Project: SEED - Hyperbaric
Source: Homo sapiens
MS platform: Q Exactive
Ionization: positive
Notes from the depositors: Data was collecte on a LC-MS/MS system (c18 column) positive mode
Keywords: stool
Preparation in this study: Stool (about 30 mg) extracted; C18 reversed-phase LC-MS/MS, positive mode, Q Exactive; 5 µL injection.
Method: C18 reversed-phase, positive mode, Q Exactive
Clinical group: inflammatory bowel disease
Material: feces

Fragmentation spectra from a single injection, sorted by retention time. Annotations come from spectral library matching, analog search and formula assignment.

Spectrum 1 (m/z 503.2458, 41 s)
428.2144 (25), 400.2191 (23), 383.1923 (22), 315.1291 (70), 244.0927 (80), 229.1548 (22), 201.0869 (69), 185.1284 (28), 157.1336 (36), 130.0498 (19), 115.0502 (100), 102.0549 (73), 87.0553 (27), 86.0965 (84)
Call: Ion C20H35N6O9+, likely [M+H]+ of C20H34N6O9; structure open. Likely class: Polypeptides. Estimated probability 0.98.
Assigned peaks: 86.0965 C5H12N+ | 87.0553 C3H7N2O+ | 102.0549 C4H8NO2+ | 115.0502 C4H7N2O2+ | 130.0498 C5H8NO3+ | 157.1336 C8H17N2O+ | 185.1284 C9H17N2O2+ | 201.0869 C8H13N2O4+ | 229.1548 C11H21N2O3+ | 244.0927 C9H14N3O5+ | 315.1291 C12H19N4O6+ loss of C8H16N2O3 | 383.1923 C17H27N4O6+ loss of C3H8N2O3 | 400.2191 C17H30N5O6+ loss of C3H5NO3 | 428.2144 C18H30N5O7+ loss of C2H5NO2

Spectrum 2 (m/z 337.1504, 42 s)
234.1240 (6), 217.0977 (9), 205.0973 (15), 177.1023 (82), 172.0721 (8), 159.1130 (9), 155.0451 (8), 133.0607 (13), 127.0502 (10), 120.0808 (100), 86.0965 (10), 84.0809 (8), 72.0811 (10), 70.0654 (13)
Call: Ion C15H21N4O5+, likely [M+H]+ of C15H20N4O5; structure open. Estimated probability 0.97.
Assigned peaks: 70.0654 C4H8N+ | 72.0811 C4H10N+ | 84.0809 C5H10N+ | 86.0965 C5H12N+ | 120.0808 C8H10N+ | 127.0502 C5H7N2O2+ | 133.0607 C4H9N2O3+ | 155.0451 C6H7N2O3+ loss of C9H14N2O2 | 159.1130 C7H15N2O2+ loss of C8H6N2O3 | 172.0721 C6H10N3O3+ loss of C9H11NO2 | 177.1023 C10H13N2O+ loss of C5H8N2O4 | 205.0973 C11H13N2O2+ loss of C4H8N2O3 | 217.0977 C12H13N2O2+ loss of C3H8N2O3 | 234.1240 C12H16N3O2+ loss of C3H5NO3

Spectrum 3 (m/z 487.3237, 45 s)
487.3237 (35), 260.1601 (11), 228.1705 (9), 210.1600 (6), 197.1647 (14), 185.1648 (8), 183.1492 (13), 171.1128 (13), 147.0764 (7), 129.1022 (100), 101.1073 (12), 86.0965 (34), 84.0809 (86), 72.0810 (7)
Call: Ion C22H43N6O6+, likely [M+H]+ of C22H42N6O6; structure open. Estimated probability 1.00.
Assigned peaks: 72.0810 C4H10N+ | 84.0809 C5H10N+ | 86.0965 C5H12N+ | 101.1073 C5H13N2+ | 129.1022 C6H13N2O+ | 147.0764 C5H11N2O3+ | 171.1128 C8H15N2O2+ | 183.1492 C10H19N2O+ | 185.1648 C10H21N2O+ | 197.1647 C11H21N2O+ | 210.1600 C11H20N3O+ | 228.1705 C11H22N3O2+ | 260.1601 C11H22N3O4+ | 487.3237 C22H43N6O6+ (precursor)

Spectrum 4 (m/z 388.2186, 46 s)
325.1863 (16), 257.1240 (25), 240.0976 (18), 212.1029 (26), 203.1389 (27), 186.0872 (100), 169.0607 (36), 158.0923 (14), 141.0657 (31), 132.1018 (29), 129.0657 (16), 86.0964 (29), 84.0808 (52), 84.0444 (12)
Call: Ion C16H30N5O6+, likely [M+H]+ of C16H29N5O6; structure open. Estimated probability 0.98.
Assigned peaks: 84.0444 C4H6NO+ | 84.0808 C5H10N+ | 86.0964 C5H12N+ | 129.0657 C5H9N2O2+ | 132.1018 C6H14NO2+ | 141.0657 C6H9N2O2+ | 158.0923 C6H12N3O2+ | 169.0607 C7H9N2O3+ | 186.0872 C7H12N3O3+ | 203.1389 C9H19N2O3+ loss of C7H11N3O3 | 212.1029 C9H14N3O3+ loss of C7H16N2O3 | 240.0976 C10H14N3O4+ loss of C6H16N2O2 | 257.1240 C10H17N4O4+ loss of C6H13NO2 | 325.1863 C15H25N4O4+ loss of CH5NO2

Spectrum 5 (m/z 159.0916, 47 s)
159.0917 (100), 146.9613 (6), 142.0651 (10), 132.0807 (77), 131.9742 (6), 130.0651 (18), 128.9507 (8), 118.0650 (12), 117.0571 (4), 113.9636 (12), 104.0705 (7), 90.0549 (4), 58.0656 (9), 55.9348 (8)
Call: The ion is C10H11N2+. Estimated probability 0.96.
Assigned peaks: 118.0650 C8H8N+ loss of C2H3N | 130.0651 C9H8N+ loss of CH3N | 132.0807 C9H10N+ loss of HCN | 142.0651 C10H8N+ loss of NH3 | 159.0917 C10H11N2+ (precursor)

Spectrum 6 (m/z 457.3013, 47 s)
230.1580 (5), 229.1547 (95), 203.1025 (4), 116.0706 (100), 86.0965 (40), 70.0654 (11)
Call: The ion is C22H41N4O6+. Likely class: Carboxylic acids and derivatives. Estimated probability 0.99.
Assigned peaks: 70.0654 C4H8N+ | 86.0965 C5H12N+ | 116.0706 C5H10NO2+ | 203.1025 C8H15N2O4+ | 229.1547 C11H21N2O3+

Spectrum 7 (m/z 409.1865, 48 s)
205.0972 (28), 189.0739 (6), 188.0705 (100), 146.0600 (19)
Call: The ion is C22H25N4O4+. Likely class: Indoles and derivatives. Estimated probability 0.99.
Structure candidates for C11H12N2O2 [2M+H]+, most likely first: Tryptophan, NC(Cc1c[nH]c2ccccc12)C(=O)O: 0.30 | something else: 0.70
Assigned peaks: 146.0600 C9H8NO+ | 188.0705 C11H10NO2+ | 205.0972 C11H13N2O2+

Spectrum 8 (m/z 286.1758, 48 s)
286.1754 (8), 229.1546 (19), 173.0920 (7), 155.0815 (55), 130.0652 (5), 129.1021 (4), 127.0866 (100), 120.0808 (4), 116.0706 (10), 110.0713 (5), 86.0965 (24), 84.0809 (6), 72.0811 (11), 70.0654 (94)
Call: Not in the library, but it fragments like diprotin A (CCC(C)C(N)C(=O)N1CCCC1C(=O)NC(C(=O)O)C(C)CC) offset by -56.0626 = -C4H8. Likely C13H23N3O4, observed as [M+H]+. The formula is firmer than the structure.
Assigned peaks: 70.0654 C4H8N+ | 72.0811 C4H10N+ | 84.0809 C5H10N+ | 86.0965 C5H12N+ | 116.0706 C5H10NO2+ loss of C8H14N2O2 | 127.0866 C6H11N2O+ loss of C7H13NO3 | 129.1021 C6H13N2O+ loss of C7H11NO3 | 155.0815 C7H11N2O2+ loss of C6H13NO2 | 173.0920 C7H13N2O3+ loss of C6H11NO | 229.1546 C11H21N2O3+ loss of C2H3NO | 286.1754 C13H24N3O4+ (precursor)

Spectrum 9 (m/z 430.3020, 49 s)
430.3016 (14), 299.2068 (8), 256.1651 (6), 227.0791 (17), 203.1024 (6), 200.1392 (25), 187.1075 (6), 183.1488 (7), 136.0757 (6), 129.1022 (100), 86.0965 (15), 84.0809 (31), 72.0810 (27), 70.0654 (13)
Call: Ion C20H40N5O5+, likely [M+H]+ of C20H39N5O5; structure open. Estimated probability 0.97.
Assigned peaks: 70.0654 C4H8N+ | 72.0810 C4H10N+ | 84.0809 C5H10N+ | 86.0965 C5H12N+ | 129.1022 C6H13N2O+ | 136.0757 C8H10NO+ | 183.1488 C10H19N2O+ | 187.1075 C8H15N2O3+ | 200.1392 C9H18N3O2+ | 203.1024 C8H15N2O4+ | 227.0791 C10H13NO5+• | 256.1651 C12H22N3O3+ loss of C8H18N2O2 | 299.2068 C14H27N4O3+ loss of C6H13NO2 | 430.3016 C20H40N5O5+ (precursor)

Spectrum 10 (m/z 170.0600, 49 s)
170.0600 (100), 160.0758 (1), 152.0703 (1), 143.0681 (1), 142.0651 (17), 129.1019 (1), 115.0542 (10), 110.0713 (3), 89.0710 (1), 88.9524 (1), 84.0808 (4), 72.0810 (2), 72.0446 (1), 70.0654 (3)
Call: The ion is C11H8NO+. Estimated probability 0.98.
Structure candidates for C11H9NO2 [M+H-H2O]+, most likely first: Indoleacrylic acid, O=C(O)C=Cc1c[nH]c2ccccc12: 0.50 | 3-amino-2-naphthoic acid, Nc1cc2ccccc2cc1C(=O)O: 0.09 | something else: 0.41
Assigned peaks: 115.0542 C9H7+ loss of C2HNO | 142.0651 C10H8N+ loss of CO | 170.0600 C11H8NO+ (precursor)

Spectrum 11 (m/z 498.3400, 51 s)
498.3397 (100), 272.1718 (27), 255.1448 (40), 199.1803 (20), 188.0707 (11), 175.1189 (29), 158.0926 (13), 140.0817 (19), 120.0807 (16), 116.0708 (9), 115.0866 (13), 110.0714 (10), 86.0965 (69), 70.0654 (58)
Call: Ion C23H44N7O5+, likely [M+H]+ of C23H43N7O5; structure open. Estimated probability 0.98.
Structure candidates for C23H43N7O5 [M+H]+, most likely first: CCC(C)C(N)C(=O)NC(C(=O)N1CCCC1C(=O)NC(CCCNC(=N)N)C(=O)O)C(C)CC (in silico): 0.06 | CCC(C)C(NC(=O)C(N)CC(C)C)C(=O)N1CCCC1C(=O)NC(CCCNC(=N)N)C(=O)O (in silico): 0.04 | CCC(C)C(N)C(=O)NC(CC(C)C)C(=O)N1CCCC1C(=O)NC(CCCNC(=N)N)C(=O)O (in silico): 0.04 | something else: 0.86
Assigned peaks: 70.0654 C4H8N+ | 86.0965 C5H12N+ | 110.0714 C5H8N3+ | 115.0866 C5H11N2O+ | 116.0708 C5H10NO2+ | 120.0807 C8H10N+ | 140.0817 C6H10N3O+ | 158.0926 C6H12N3O2+ | 175.1189 C6H15N4O2+ | 188.0707 C11H10NO2+ | 199.1803 C11H23N2O+ | 255.1448 C11H19N4O3+ | 272.1718 C11H22N5O3+ | 498.3397 C23H44N7O5+ (precursor)

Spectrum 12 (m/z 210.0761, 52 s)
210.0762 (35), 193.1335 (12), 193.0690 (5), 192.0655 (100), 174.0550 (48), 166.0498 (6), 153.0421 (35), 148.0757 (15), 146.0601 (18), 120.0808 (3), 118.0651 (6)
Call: Ion C10H12NO4+, likely [M+H]+ of C10H11NO4; structure open. Estimated probability 0.94.
Structure candidates for C10H11NO4 [M+H]+, most likely first: CC(=O)CNc1cc(C(=O)O)ccc1O: 0.24 | something else: 0.76
Assigned peaks: 118.0651 C8H8N+ loss of C2H4O4 | 146.0601 C9H8NO+ loss of CH2O2 + H2O | 148.0757 C9H10NO+ loss of CH2O3 | 153.0421 C7H7NO3+• | 166.0498 C8H8NO3+ loss of C2H4O | 174.0550 C10H8NO2+ loss of 2 H2O | 192.0655 C10H10NO3+ loss of H2O | 210.0762 C10H12NO4+ (precursor)

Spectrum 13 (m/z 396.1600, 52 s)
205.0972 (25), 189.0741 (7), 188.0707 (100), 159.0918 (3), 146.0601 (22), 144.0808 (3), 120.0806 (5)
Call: Unknown.

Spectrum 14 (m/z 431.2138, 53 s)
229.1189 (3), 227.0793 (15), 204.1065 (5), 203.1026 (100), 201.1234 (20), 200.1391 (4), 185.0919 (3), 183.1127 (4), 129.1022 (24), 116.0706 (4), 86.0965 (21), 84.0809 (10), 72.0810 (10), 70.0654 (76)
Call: Ion C18H31N4O8+, likely [M+H]+ of C18H30N4O8; structure open. Likely class: Polypeptides. Estimated probability 0.97.
Structure candidates for C18H30N4O8 [M+H]+, most likely first: CCC(C)C(NC(=O)C(N)CC(=O)O)C(=O)N1CCCC1C(=O)NC(CO)C(=O)O (in silico): 0.11 | CC(C)CC(NC(=O)C(N)CC(=O)O)C(=O)N1CCCC1C(=O)NC(CO)C(=O)O (in silico): 0.06 | something else: 0.83
Assigned peaks: 70.0654 C4H8N+ | 72.0810 C4H10N+ | 84.0809 C5H10N+ | 86.0965 C5H12N+ | 129.1022 C6H13N2O+ | 201.1234 C9H17N2O3+ | 203.1026 C8H15N2O4+ | 227.0793 C10H13NO5+•

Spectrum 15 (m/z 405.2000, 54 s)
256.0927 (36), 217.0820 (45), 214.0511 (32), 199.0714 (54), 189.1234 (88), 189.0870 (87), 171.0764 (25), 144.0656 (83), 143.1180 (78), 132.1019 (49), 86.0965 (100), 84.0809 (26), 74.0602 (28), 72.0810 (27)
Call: Ion C16H29N4O8+, likely [M+H]+ of C16H28N4O8; structure open. Likely class: Polypeptides. Estimated probability 0.99.
Assigned peaks: 72.0810 C4H10N+ | 74.0602 C3H8NO+ | 84.0809 C5H10N+ | 86.0965 C5H12N+ | 132.1019 C6H14NO2+ | 143.1180 C7H15N2O+ | 144.0656 C6H10NO3+ | 171.0764 C7H11N2O3+ | 189.0870 C7H13N2O4+ | 189.1234 C8H17N2O3+ | 199.0714 C8H11N2O4+ | 217.0820 C8H13N2O5+ loss of C8H16N2O3 | 256.0927 C10H14N3O5+ loss of C6H15NO3

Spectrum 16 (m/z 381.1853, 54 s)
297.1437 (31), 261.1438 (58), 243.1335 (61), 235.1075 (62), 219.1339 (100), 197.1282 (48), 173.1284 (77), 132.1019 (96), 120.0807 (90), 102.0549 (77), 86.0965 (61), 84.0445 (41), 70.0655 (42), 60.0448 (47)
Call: Ion C15H29N2O9+, likely [M+H]+ of C15H28N2O9; structure open. Likely class: Carboxylic acids and derivatives. Estimated probability 0.96.
Assigned peaks: 60.0448 C2H6NO+ | 70.0655 C4H8N+ | 84.0445 C4H6NO+ | 86.0965 C5H12N+ | 102.0549 C4H8NO2+ | 120.0807 C8H10N+ | 132.1019 C6H14NO2+ | 173.1284 C8H17N2O2+ | 197.1282 C10H17N2O2+ loss of C5H12O7 | 219.1339 C9H19N2O4+ loss of C6H10O5 | 235.1075 C12H15N2O3+ loss of C3H14O6 | 243.1335 C11H19N2O4+ loss of C4H10O5 | 261.1438 C11H21N2O5+ loss of C4H8O4 | 297.1437 C14H21N2O5+ loss of CH8O4

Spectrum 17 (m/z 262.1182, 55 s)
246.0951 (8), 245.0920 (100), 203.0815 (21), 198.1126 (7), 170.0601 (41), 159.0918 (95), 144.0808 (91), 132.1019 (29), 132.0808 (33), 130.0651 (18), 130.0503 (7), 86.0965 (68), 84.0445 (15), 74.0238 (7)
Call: C13H15N3O3, [M+H]+: Trp-gly or an isomer (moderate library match). NC(Cc1c[nH]c2ccccc12)C(=O)NCC(=O)O. (Carboxylic acids and derivatives).
Assigned peaks: 74.0238 C2H4NO2+ loss of C11H12N2O | 130.0651 C9H8N+ loss of C4H8N2O3 | 132.0808 C9H10N+ loss of C4H6N2O3 | 144.0808 C10H10N+ loss of C3H6N2O3 | 159.0918 C10H11N2+ loss of C3H5NO3 | 170.0601 C11H8NO+ loss of C2H8N2O2 | 203.0815 C11H11N2O2+ loss of C2H5NO | 245.0920 C13H13N2O3+ loss of NH3

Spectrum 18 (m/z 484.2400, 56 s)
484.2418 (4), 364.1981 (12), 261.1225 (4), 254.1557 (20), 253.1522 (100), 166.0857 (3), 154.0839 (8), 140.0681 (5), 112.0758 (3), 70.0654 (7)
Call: No annotation.

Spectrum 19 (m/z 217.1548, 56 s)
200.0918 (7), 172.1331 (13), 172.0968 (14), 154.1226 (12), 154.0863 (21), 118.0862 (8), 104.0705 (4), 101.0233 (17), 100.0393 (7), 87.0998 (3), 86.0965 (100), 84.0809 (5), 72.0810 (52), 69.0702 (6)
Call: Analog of H-Leu-Ile-OH (CCC(C)C(NC(=O)C(N)CC(C)C)C(=O)O); mass difference -28.0313, -C2H4. Formula C10H20N2O3, [M+H]+. The scaffold is a hypothesis.
Assigned peaks: 69.0702 C5H9+ loss of C5H12N2O3 | 72.0810 C4H10N+ loss of C6H11NO3 | 84.0809 C5H10N+ loss of C5H11NO3 | 86.0965 C5H12N+ loss of C5H9NO3 | 104.0705 C4H10NO2+ loss of C6H11NO | 118.0862 C5H12NO2+ loss of C5H9NO

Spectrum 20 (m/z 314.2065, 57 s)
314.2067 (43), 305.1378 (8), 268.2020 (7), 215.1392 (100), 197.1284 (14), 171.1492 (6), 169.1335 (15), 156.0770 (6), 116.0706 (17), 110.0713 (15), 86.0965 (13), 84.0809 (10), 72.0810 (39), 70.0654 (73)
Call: Ion C15H28N3O4+, likely [M+H]+ of C15H27N3O4; structure open. Estimated probability 0.97.
Structure candidates for C15H27N3O4 [M+H]+, most likely first: Val-Pro-Val, CC(C)C(N)C(=O)N1CCCC1C(=O)NC(C(=O)O)C(C)C: 0.22 | Pro-Val-Val, CC(C)C(NC(=O)C(NC(=O)C1CCCN1)C(C)C)C(=O)O: 0.08 | Val-Val-Pro, CC(C)C(N)C(=O)NC(C(=O)N1CCCC1C(=O)O)C(C)C: 0.06 | something else: 0.64
Assigned peaks: 70.0654 C4H8N+ | 72.0810 C4H10N+ | 84.0809 C5H10N+ | 86.0965 C5H12N+ | 110.0713 C5H8N3+ | 116.0706 C5H10NO2+ loss of C10H18N2O2 | 156.0770 C6H10N3O2+ loss of C9H18O2 | 169.1335 C9H17N2O+ loss of C6H11NO3 | 171.1492 C9H19N2O+ loss of C6H9NO3 | 197.1284 C10H17N2O2+ loss of C5H11NO2 | 215.1392 C10H19N2O3+ loss of C5H9NO | 268.2020 C14H26N3O2+ loss of CH2O2 | 314.2067 C15H28N3O4+ (precursor)

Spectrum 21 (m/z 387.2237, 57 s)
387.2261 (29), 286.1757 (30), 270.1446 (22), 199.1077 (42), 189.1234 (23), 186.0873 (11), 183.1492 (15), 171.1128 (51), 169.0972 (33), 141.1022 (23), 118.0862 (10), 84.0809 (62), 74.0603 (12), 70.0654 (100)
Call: Ion C17H31N4O6+, likely [M+H]+ of C17H30N4O6; structure open. Estimated probability 0.96.
Structure candidates for C17H30N4O6 [M+H]+, most likely first: CC(NC(=O)C1CCCN1C(=O)C(N)C(C)O)C(=O)NC(C(=O)O)C(C)C (in silico): 0.20 | something else: 0.80
Assigned peaks: 70.0654 C4H8N+ | 74.0603 C3H8NO+ | 84.0809 C5H10N+ | 118.0862 C5H12NO2+ | 141.1022 C7H13N2O+ | 169.0972 C8H13N2O2+ | 171.1128 C8H15N2O2+ | 183.1492 C10H19N2O+ | 186.0873 C7H12N3O3+ | 189.1234 C8H17N2O3+ loss of C9H14N2O3 | 199.1077 C9H15N2O3+ loss of C8H16N2O3 | 270.1446 C12H20N3O4+ loss of C5H11NO2 | 286.1757 C13H24N3O4+ loss of C4H7NO2 | 387.2261 C17H31N4O6+ (precursor)

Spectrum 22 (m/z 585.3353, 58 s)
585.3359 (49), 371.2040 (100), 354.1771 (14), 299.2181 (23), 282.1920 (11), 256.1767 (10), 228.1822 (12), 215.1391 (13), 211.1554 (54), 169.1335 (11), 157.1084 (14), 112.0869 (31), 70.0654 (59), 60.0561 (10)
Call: Ion C25H45N8O8+, likely [M+H]+ of C25H44N8O8; structure open. Likely class: Polypeptides. Estimated probability 0.93.
Structure candidates for C25H44N8O8 [M+H]+, most likely first: CC(C)C(NC(=O)C1CCCN1C(=O)C(CC(=O)O)NC(=O)C(NC(=O)C(N)CCCNC(=N)N)C(C)C)C(=O)O (in silico): 0.16 | something else: 0.84
Assigned peaks: 70.0654 C4H8N+ | 112.0869 C5H10N3+ | 157.1084 C6H13N4O+ | 169.1335 C9H17N2O+ | 211.1554 C10H19N4O+ | 215.1391 C10H19N2O3+ | 228.1822 C10H22N5O+ | 256.1767 C11H22N5O2+ | 299.2181 C13H27N6O2+ | 354.1771 C15H24N5O5+ | 371.2040 C15H27N6O5+ | 585.3359 C25H45N8O8+ (precursor)

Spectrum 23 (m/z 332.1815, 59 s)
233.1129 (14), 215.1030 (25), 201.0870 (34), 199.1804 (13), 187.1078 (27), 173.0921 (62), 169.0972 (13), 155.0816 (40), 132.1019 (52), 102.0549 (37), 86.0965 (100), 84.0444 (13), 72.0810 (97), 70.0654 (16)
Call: Ion C14H26N3O6+, likely [M+H]+ of C14H25N3O6; structure open. Estimated probability 0.96.
Structure candidates for C14H25N3O6 [M+H]+, most likely first: Asp-Val-Val, CC(C)C(NC(=O)C(NC(=O)C(N)CC(=O)O)C(C)C)C(=O)O: 0.14 | something else: 0.86
Assigned peaks: 70.0654 C4H8N+ | 72.0810 C4H10N+ | 84.0444 C4H6NO+ | 86.0965 C5H12N+ | 102.0549 C4H8NO2+ | 132.1019 C6H14NO2+ | 155.0816 C7H11N2O2+ loss of C7H15NO4 | 169.0972 C8H13N2O2+ loss of C6H13NO4 | 173.0921 C7H13N2O3+ loss of C7H13NO3 | 187.1078 C8H15N2O3+ loss of C6H11NO3 | 199.1804 C11H23N2O+ loss of C3H3NO5 | 201.0870 C8H13N2O4+ loss of C6H13NO2 | 215.1030 C9H15N2O4+ loss of C5H11NO2 | 233.1129 C9H17N2O5+ loss of C5H9NO

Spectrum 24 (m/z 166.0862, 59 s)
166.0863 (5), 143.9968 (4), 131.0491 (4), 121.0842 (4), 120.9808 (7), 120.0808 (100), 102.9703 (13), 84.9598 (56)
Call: Ion C9H12NO2+, likely [M+H]+ of C9H11NO2; structure open. Estimated probability 0.97.
Structure candidates for C9H11NO2 [M+H]+, most likely first: Phenylalanine, NC(Cc1ccccc1)C(=O)O: 0.41 | something else: 0.59
Assigned peaks: 120.0808 C8H10N+ loss of CH2O2 | 166.0863 C9H12NO2+ (precursor)

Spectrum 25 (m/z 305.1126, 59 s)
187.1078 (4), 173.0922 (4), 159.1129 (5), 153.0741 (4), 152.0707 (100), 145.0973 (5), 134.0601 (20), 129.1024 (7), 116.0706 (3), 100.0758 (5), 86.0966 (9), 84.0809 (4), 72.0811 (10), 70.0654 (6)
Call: Ion C15H17N2O5+, likely [M+H]+ of C15H16N2O5; structure open. Estimated probability 0.90.
Assigned peaks: 70.0654 C4H8N+ | 72.0811 C4H10N+ | 84.0809 C5H10N+ | 86.0966 C5H12N+ | 100.0758 C5H10NO+ | 134.0601 C8H8NO+ loss of C7H9NO4 | 152.0707 C8H10NO2+ loss of C7H7NO3 | 173.0922 C7H13N2O3+ loss of C8H4O2

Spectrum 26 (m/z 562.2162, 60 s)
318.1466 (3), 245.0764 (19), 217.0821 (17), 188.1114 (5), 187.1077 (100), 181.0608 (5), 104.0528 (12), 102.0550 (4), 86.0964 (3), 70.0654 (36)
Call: Ion C22H36N5O10S+, likely [M+H]+ of C22H35N5O10S; structure open. Likely class: Polypeptides. Estimated probability 0.99.
Structure candidates for C22H35N5O10S [M+H]+, most likely first: CSCCC(NC(=O)C(CCC(=O)O)NC(=O)C(N)CC(=O)O)C(=O)N1CCCC1C(=O)NC(C)C(=O)O (in silico): 0.16 | something else: 0.84
Assigned peaks: 70.0654 C4H8N+ | 104.0528 C4H10NS+ | 181.0608 C8H9N2O3+ | 187.1077 C8H15N2O3+ | 217.0821 C8H13N2O5+ | 245.0764 C9H13N2O6+

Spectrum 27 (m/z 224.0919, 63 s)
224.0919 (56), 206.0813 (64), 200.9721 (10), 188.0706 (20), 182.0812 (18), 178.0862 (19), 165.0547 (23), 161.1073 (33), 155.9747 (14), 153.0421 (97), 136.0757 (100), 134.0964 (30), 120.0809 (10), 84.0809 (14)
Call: Ion C11H14NO4+, likely [M+H]+ of C11H13NO4; structure open. Estimated probability 0.73.
Assigned peaks: 84.0809 C5H10N+ loss of C6H4O4 | 120.0809 C8H10N+ loss of C3H4O4 | 134.0964 C9H12N+ loss of C2H2O4 | 136.0757 C8H10NO+ loss of C3H4O3 | 153.0421 C7H7NO3+• | 165.0547 C9H9O3+ loss of C2H5NO | 178.0862 C10H12NO2+ loss of CH2O2 | 182.0812 C9H12NO3+ loss of C2H2O | 188.0706 C11H10NO2+ loss of 2 H2O | 206.0813 C11H12NO3+ loss of H2O | 224.0919 C11H14NO4+ (precursor)

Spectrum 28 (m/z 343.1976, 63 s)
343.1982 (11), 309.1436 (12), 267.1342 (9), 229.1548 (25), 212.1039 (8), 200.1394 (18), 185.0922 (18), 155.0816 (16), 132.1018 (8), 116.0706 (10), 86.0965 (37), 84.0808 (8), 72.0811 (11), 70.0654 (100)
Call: Ion C15H27N4O5+, likely [M+H]+ of C15H26N4O5; structure open. Likely class: Carboxylic acids and derivatives. Estimated probability 0.98.
Structure candidates for C15H26N4O5 [M+H]+, most likely first: Asn-Ile-Pro, CCC(C)C(NC(=O)C(N)CC(N)=O)C(=O)N1CCCC1C(=O)O: 0.12 | Asn-Leu-Pro, CC(C)CC(NC(=O)C(N)CC(N)=O)C(=O)N1CCCC1C(=O)O: 0.05 | something else: 0.83
Assigned peaks: 70.0654 C4H8N+ | 72.0811 C4H10N+ | 84.0808 C5H10N+ | 86.0965 C5H12N+ | 116.0706 C5H10NO2+ | 132.1018 C6H14NO2+ | 155.0816 C7H11N2O2+ loss of C8H16N2O3 | 185.0922 C8H13N2O3+ loss of C7H14N2O2 | 200.1394 C9H18N3O2+ loss of C6H9NO3 | 212.1039 C9H14N3O3+ loss of C6H13NO2 | 229.1548 C11H21N2O3+ loss of C4H6N2O2 | 267.1342 C13H19N2O4+ loss of C2H8N2O | 343.1982 C15H27N4O5+ (precursor)

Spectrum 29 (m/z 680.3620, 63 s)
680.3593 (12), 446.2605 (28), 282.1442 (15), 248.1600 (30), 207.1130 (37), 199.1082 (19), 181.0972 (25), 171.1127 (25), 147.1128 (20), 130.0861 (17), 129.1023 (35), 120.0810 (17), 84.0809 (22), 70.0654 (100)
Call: Ion C31H50N7O10+, likely [M+H]+ of C31H49N7O10; structure open. Likely class: Polypeptides. Estimated probability 0.96.
Structure candidates for C31H49N7O10 [M+H]+, most likely first: CC(O)C(NC(=O)C(NC(=O)C1CCCN1C(=O)C(Cc1ccccc1)NC(=O)C(N)CO)C(C)O)C(=O)NC(CCCCN)C(=O)O (in silico): 0.19 | something else: 0.81
Assigned peaks: 70.0654 C4H8N+ | 84.0809 C5H10N+ | 120.0810 C8H10N+ | 129.1023 C6H13N2O+ | 130.0861 C6H12NO2+ | 147.1128 C6H15N2O2+ | 171.1127 C8H15N2O2+ | 181.0972 C9H13N2O2+ | 199.1082 C9H15N2O3+ | 207.1130 C11H15N2O2+ | 248.1600 C10H22N3O4+ | 282.1442 C13H20N3O4+ | 446.2605 C19H36N5O7+ | 680.3593 C31H50N7O10+ (precursor)

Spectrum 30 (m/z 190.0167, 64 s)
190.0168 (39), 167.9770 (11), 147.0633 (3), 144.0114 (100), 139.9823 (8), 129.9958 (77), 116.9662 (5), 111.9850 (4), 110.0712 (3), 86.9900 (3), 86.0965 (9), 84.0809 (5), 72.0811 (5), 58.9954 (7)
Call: Ion C6H8NO4S+, likely [M+H]+ of C6H7NO4S; structure open. Estimated probability 0.91.
Structure candidates for C6H7NO4S [M+H]+, most likely first: COC(=O)C1=NC(C(=O)O)CS1 (in silico): 0.13 | Lanthionine ketimine, O=C(O)C1=NC(C(=O)O)CSC1: 0.10 | O=C(O)CC1N=C(C(=O)O)CS1: 0.09 | something else: 0.68
Assigned peaks: 58.9954 C2H3S+ loss of C4H5NO4 | 111.9850 C4H2NOS+ loss of C2H6O3 | 129.9958 C4H4NO2S+ loss of C2H4O2 | 144.0114 C5H6NO2S+ loss of CH2O2 | 190.0168 C6H8NO4S+ (precursor)

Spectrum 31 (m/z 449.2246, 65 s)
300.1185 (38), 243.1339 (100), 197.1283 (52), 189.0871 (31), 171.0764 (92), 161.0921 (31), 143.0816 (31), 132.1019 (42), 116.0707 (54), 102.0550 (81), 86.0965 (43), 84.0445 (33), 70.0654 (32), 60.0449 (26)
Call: Ion C18H33N4O9+, likely [M+H]+ of C18H32N4O9; structure open. Estimated probability 0.96.
Structure candidates for C18H32N4O9 [M+H]+, most likely first: CC(C)CC(NC(=O)C(CCC(=O)O)NC(=O)C(NC(=O)C(N)CO)C(C)O)C(=O)O (in silico): 0.12 | CCC(C)C(NC(=O)C(CCC(=O)O)NC(=O)C(NC(=O)C(N)CO)C(C)O)C(=O)O (in silico): 0.03 | something else: 0.85
Assigned peaks: 60.0449 C2H6NO+ | 70.0654 C4H8N+ | 84.0445 C4H6NO+ | 86.0965 C5H12N+ | 102.0550 C4H8NO2+ | 116.0707 C5H10NO2+ | 132.1019 C6H14NO2+ | 143.0816 C6H11N2O2+ | 161.0921 C6H13N2O3+ | 171.0764 C7H11N2O3+ | 189.0871 C7H13N2O4+ | 197.1283 C10H17N2O2+ | 243.1339 C11H19N2O4+ | 300.1185 C12H18N3O6+ loss of C6H15NO3

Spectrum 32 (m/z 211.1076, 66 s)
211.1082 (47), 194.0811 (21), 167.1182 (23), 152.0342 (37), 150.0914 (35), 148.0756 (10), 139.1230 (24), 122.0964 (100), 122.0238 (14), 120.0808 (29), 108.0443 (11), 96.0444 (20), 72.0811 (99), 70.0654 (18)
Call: Ion C10H15N2O3+, likely [M+H]+ of C10H14N2O3; structure open. Estimated probability 0.91.
Structure candidates for C10H14N2O3 [M+H]+, most likely first: NCCCCn1c(C=O)ccc1C(=O)O (in silico): 0.12 | something else: 0.88
Assigned peaks: 70.0654 C4H8N+ loss of C6H7NO3 | 72.0811 C4H10N+ loss of C6H5NO3 | 96.0444 C5H6NO+ loss of C5H9NO2 | 108.0443 C6H6NO+ loss of C4H9NO2 | 120.0808 C8H10N+ loss of C2H5NO3 | 122.0238 C6H4NO2+ loss of C4H11NO | 122.0964 C8H12N+ loss of C2H3NO3 | 139.1230 C8H15N2+ loss of C2O3 | 148.0756 C9H10NO+ loss of CH5NO2 | 150.0914 C9H12NO+ loss of CH3NO2 | 152.0342 C7H6NO3+ loss of C3H9N | 167.1182 C9H15N2O+ loss of CO2 | 194.0811 C10H12NO3+ loss of NH3 | 211.1082 C10H15N2O3+ (precursor)

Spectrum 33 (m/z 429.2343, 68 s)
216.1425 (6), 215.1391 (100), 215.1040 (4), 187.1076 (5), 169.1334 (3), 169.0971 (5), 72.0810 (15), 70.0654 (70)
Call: Ion C19H33N4O7+, likely [M+H]+ of C19H32N4O7; structure open. Likely class: Polypeptides. Estimated probability 1.00.
Structure candidates for C19H32N4O7 [M+H]+, most likely first: CC(C)C(N)C(=O)NC(CC(=O)O)C(=O)N1CCCC1C(=O)NC(C(=O)O)C(C)C (in silico): 0.22 | something else: 0.78
Assigned peaks: 70.0654 C4H8N+ | 72.0810 C4H10N+ | 169.0971 C8H13N2O2+ | 187.1076 C8H15N2O3+ | 215.1391 C10H19N2O3+
